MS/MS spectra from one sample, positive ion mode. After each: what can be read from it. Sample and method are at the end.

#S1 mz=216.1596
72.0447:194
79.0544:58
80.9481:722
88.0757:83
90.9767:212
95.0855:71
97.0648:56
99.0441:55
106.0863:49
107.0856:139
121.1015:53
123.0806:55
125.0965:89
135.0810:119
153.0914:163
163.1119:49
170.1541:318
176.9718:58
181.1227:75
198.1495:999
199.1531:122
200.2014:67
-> Composition C11H22NO3+; not identified further. Observed at 3.1 min.
Peak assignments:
  198.1495 C11H20NO2+ loss of H2O
  181.1227 C11H17O2+ loss of H2O + NH3
  170.1541 C10H20NO+ loss of CH2O2
  163.1119 C11H15O+ loss of 2 H2O + NH3
  153.0914 C9H13O2+ loss of C2H9NO
  135.0810 C9H11O+ loss of C2H11NO2
  125.0965 C8H13O+ loss of C3H9NO2
  123.0806 C8H11O+ loss of C3H11NO2
  121.1015 C9H13+ loss of C2H9NO3
  107.0856 C8H11+
  99.0441 C5H7O2+
  97.0648 C6H9O+
  95.0855 C7H11+
  79.0544 C6H7+

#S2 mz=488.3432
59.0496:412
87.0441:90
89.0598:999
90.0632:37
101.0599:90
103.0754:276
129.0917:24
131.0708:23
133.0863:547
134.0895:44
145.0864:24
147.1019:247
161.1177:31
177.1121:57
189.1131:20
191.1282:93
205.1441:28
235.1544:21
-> Likely formula C22H46O10 ([M+NH4]+, ion C22H50NO10+). Class: Organooxygen compounds. Observed at 3.1 min.
Chance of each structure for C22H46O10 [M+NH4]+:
  28% CCCOCCOCCOCCOCCOCCOCCOCCOCCOCCOC
  11% COCCOCCOCCOCCOCCOCCOCCOCCOCCOC(C)C
  61% other
Peak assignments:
  191.1282 C9H19O4+
  177.1121 C8H17O4+
  147.1019 C7H15O3+
  133.0863 C6H13O3+
  103.0754 C5H11O2+
  101.0599 C5H9O2+
  89.0598 C4H9O2+
  87.0441 C4H7O2+
  59.0496 C3H7O+

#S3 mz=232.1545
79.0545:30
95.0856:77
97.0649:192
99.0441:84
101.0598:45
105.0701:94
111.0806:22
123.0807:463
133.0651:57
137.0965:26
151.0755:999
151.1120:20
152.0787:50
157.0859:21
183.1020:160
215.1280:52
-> Composition C11H22NO4+; not identified further. Observed at 3.1 min.
Peak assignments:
  215.1280 C11H19O4+ loss of NH3
  183.1020 C10H15O3+ loss of CH7NO
  151.0755 C9H11O2+ loss of C2H11NO2
  133.0651 C9H9O+ loss of C2H13NO3
  123.0807 C8H11O+
  105.0701 C8H9+
  101.0598 C5H9O2+
  99.0441 C5H7O2+
  97.0649 C6H9O+
  95.0856 C7H11+

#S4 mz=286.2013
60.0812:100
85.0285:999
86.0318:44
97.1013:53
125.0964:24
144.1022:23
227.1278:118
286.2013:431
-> Composition C15H28NO4+; not identified further. Class: Fatty Acyls. Observed at 3.1 min.
Peak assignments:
  286.2013 C15H28NO4+ precursor
  227.1278 C12H19O4+ loss of C3H9N
  97.1013 C7H13+
  85.0285 C4H5O2+
  60.0812 C3H10N+

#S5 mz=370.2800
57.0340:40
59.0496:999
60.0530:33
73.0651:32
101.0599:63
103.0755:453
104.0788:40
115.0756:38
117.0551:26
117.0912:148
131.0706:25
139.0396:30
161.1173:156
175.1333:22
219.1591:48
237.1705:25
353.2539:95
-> Likely formula C17H36O7 ([M+NH4]+, ion C17H40NO7+). Class: Organooxygen compounds. Observed at 3.1 min.
Chance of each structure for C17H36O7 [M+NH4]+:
  10% CC(O)COC(C)COC(C)COC(C)COC(C)COCCO (in silico)
  3% CC(CO)OCC(C)OCC(C)OCC(C)OCC(C)OCCO (in silico)
  87% other
Peak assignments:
  353.2539 C17H37O7+ loss of NH3
  161.1173 C8H17O3+
  117.0912 C6H13O2+
  103.0755 C5H11O2+
  101.0599 C5H9O2+
  59.0496 C3H7O+

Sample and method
Species: Homo sapiens
Instrument: Q Exactive
Study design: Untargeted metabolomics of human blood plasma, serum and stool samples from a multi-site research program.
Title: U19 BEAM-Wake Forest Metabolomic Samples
